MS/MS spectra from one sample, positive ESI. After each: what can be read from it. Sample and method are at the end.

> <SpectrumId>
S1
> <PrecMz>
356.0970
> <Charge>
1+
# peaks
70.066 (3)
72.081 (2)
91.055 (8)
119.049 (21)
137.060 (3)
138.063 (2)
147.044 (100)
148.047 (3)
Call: Composition C15H18NO9+; not identified further. Collision energy 27.5.
Fragment ions: 91.055 = C7H7+; 119.049 = C8H7O+; 147.044 = C9H7O2+

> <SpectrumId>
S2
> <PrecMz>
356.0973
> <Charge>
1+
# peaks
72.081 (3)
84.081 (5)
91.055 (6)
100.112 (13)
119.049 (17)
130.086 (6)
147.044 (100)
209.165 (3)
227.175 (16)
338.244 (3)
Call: Composition C15H18NO9+; not identified further. Collision energy 27.5.
Fragment ions: 91.055 = C7H7+; 119.049 = C8H7O+; 147.044 = C9H7O2+

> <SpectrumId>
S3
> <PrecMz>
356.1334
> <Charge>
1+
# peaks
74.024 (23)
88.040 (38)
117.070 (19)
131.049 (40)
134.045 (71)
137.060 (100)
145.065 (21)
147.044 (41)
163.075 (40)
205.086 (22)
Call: Likely formula C16H21NO8 ([M+H]+, ion C16H22NO8+). Class: Carboxylic acids and derivatives. Collision energy 27.5.
Fragment ions: 74.024 = C2H4NO2+; 88.040 = C3H6NO2+; 117.070 = C9H9+; 131.049 = C9H7O+; 134.045 = C4H8NO4+; 137.060 = C8H9O2+; 145.065 = C10H9O+; 147.044 = C9H7O2+; 163.075 = C10H11O2+; 205.086 = C12H13O3+
Chance of each structure for C16H21NO8 [M+H]+: COc1cc(CCC(O)CC(=O)NC(CC(=O)O)C(=O)O)ccc1O (in silico): 19%; other: 81%

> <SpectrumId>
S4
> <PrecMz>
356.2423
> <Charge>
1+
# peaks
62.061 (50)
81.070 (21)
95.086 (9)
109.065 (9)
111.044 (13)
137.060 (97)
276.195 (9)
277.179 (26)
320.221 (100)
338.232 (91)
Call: Likely formula C19H33NO5 ([M+H]+, ion C19H34NO5+). Collision energy 27.5.
Fragment ions: 62.061 = C2H8NO+; 81.070 = C6H9+; 95.086 = C7H11+; 109.065 = C7H9O+; 111.044 = C6H7O2+; 137.060 = C8H9O2+; 276.195 = C17H26NO2+; 277.179 = C17H25O3+; 320.221 = C19H30NO3+; 338.232 = C19H32NO4+

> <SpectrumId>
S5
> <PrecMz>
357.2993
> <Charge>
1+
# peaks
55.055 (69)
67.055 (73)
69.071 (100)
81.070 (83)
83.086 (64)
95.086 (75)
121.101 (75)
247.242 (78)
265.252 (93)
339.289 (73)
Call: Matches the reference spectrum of MG 18:1: C21H40O4, ion [M+H]+. Belongs to monoacylglycerol. Collision energy 27.5.
Fragment ions: 55.055 = C4H7+; 67.055 = C5H7+; 69.071 = C5H9+; 81.070 = C6H9+; 83.086 = C6H11+; 95.086 = C7H11+; 121.101 = C9H13+; 247.242 = C18H31+; 265.252 = C18H33O+; 339.289 = C21H39O3+

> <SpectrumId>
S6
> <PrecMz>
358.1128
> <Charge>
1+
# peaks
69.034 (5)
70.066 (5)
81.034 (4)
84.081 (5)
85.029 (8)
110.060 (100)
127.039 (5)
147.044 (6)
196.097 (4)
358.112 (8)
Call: Composition C15H20NO9+; not identified further. Class: Organooxygen compounds. Collision energy 27.5.
Fragment ions: 69.034 = C4H5O+; 70.066 = C4H8N+; 81.034 = C5H5O+; 84.081 = C5H10N+; 85.029 = C4H5O2+; 110.060 = C6H8NO+; 127.039 = C6H7O3+; 147.044 = C9H7O2+; 196.097 = C10H14NO3+; 358.112 = precursor

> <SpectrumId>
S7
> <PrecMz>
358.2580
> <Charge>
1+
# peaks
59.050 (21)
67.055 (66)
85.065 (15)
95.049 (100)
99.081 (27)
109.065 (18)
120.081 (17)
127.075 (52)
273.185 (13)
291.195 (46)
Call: Likely formula C19H32O5 ([M+NH4]+, ion C19H36NO5+). Collision energy 27.5.
Fragment ions: 59.050 = C3H7O+; 67.055 = C5H7+; 85.065 = C5H9O+; 95.049 = C6H7O+; 99.081 = C6H11O+; 109.065 = C7H9O+; 127.075 = C7H11O2+; 273.185 = C18H25O2+; 291.195 = C18H27O3+

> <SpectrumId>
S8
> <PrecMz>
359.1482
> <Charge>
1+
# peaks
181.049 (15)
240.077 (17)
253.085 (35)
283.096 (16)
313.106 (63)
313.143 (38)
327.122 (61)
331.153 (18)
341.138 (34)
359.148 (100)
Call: Likely formula C20H22O6 ([M+H]+, ion C20H23O6+). Class: 2-arylbenzofuran flavonoids. Collision energy 27.5.
Fragment ions: 181.049 = C9H9O4+; 240.077 = C15H12O3+•; 253.085 = C16H13O3+; 283.096 = C17H15O4+; 313.106 = C18H17O5+; 313.143 = C19H21O4+; 327.122 = C19H19O5+; 331.153 = C19H23O5+; 341.138 = C20H21O5+; 359.148 = precursor
Chance of each structure for C20H22O6 [M+H]+: COc1cc(-c2cc3cc(CCCO)cc(OC)c3o2)cc(OC)c1O: 44%; other: 56%

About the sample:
Organism listed for the study: Pithecellobium dulce
MS platform: Q Exactive
Title: Reference metabolome of Pithecellobium dulce, several tissues, redundant spectra removed
